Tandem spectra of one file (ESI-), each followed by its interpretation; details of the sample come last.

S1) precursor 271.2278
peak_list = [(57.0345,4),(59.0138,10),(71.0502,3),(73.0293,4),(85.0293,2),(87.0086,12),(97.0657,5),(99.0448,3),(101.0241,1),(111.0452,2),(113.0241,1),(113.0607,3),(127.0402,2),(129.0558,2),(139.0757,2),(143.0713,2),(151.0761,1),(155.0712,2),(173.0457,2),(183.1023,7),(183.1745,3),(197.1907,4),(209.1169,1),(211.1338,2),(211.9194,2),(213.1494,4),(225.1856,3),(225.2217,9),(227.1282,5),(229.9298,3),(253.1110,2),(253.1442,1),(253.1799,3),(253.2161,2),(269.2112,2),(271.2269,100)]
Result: Ion formula C16H31O3-; adduct and structure open. Retention time: 157 s. CE 30.
Fragment ions: 57.0345 = C3H5O- | 59.0138 = C2H3O2- | 71.0502 = C4H7O- | 73.0293 = C3H5O2- | 85.0293 = C4H5O2- | 87.0086 = C3H3O3- | 97.0657 = C6H9O- | 99.0448 = C5H7O2- | 101.0241 = C4H5O3- | 111.0452 = C6H7O2- | 113.0607 = C6H9O2- | 129.0558 = C6H9O3- | 139.0757 = C8H11O2- | 143.0713 = C7H11O3- | 183.1745 = C12H23O- | 197.1907 = C13H25O- | 213.1494 = C12H21O3- | 225.1856 = C14H25O2- | 225.2217 = C15H29O- | 271.2269 = C16H31O3- precursor

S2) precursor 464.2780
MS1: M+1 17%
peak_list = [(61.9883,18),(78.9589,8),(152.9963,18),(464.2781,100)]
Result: Ion formula C22H43NO7P-; adduct and structure open. Class: Glycerophospholipids. Retention time: 118 s. CE 30.
Fragment ions: 78.9589 = O3P- | 152.9963 = C3H6O5P- | 464.2781 = C22H43NO7P- precursor

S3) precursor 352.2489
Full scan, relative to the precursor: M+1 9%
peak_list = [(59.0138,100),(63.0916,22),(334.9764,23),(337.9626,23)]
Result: Ion formula C20H34NO4-; adduct and structure open. Retention time: 133 s. CE 30.
Fragment ions: 59.0138 = C2H3O2-

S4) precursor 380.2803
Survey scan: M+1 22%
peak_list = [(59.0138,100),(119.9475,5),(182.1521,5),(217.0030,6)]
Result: Ion formula C22H38NO4-; adduct and structure open. Retention time: 175 s. CE 30.
Fragment ions: 59.0138 = C2H3O2-

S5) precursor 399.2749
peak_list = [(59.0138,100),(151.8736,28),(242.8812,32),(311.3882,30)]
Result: Ion formula C22H39O6-; adduct and structure open. Retention time: 146 s. CE 30.
Fragment ions: 59.0138 = C2H3O2-

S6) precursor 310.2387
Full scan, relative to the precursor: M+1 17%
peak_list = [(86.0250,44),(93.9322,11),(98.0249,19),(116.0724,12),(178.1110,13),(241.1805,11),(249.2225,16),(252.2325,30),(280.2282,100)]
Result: Likely formula C18H33NO3 ([M-H]-, ion C18H32NO3-). Retention time: 199 s. CE 30.
Fragment ions: 86.0250 = C3H4NO2- | 98.0249 = C4H4NO2- | 116.0724 = C5H10NO2- | 241.1805 = C14H25O3- | 249.2225 = C17H29O- | 252.2325 = C16H30NO- | 280.2282 = C17H30NO2-
Candidates for C18H33NO3 [M-H]-, with the chance of each: 0.08 CCCCCCCCCCCCC=CC1OC(=O)NC1CO (in silico) | 0.04 C14-homoserine lactone, CCCCCCCCCCCCCC(=O)NC1CCOC1=O | 0.88 something else

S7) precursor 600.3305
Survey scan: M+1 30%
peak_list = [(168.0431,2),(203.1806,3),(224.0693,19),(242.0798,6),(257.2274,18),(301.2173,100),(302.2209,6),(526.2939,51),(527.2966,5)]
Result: Ion formula C30H51NO9P-; adduct and structure open. Retention time: 110 s. CE 30.
Fragment ions: 224.0693 = C7H15NO5P- | 242.0798 = C7H17NO6P- | 257.2274 = C19H29- | 301.2173 = C20H29O2- | 526.2939 = C27H45NO7P-

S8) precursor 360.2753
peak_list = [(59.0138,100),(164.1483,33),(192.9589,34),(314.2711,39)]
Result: Ion formula C19H38NO5-; adduct and structure open. Retention time: 196 s. CE 30.
Fragment ions: 59.0138 = C2H3O2- | 314.2711 = C18H36NO3-

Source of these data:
Sample origin: Caenorhabditis elegans
Mass spectrometer: Thermo Orbitrap ID-X Tribrid
Method: negative mode lipidomics, C18
Time: day 1 adult
Material: whole worms (day 1 adults)
Genotype: wild type
Medium: NGM plates with OP50, 51 mM NaCl
Sample metadata: sample source: C.Elegans tissue
Project: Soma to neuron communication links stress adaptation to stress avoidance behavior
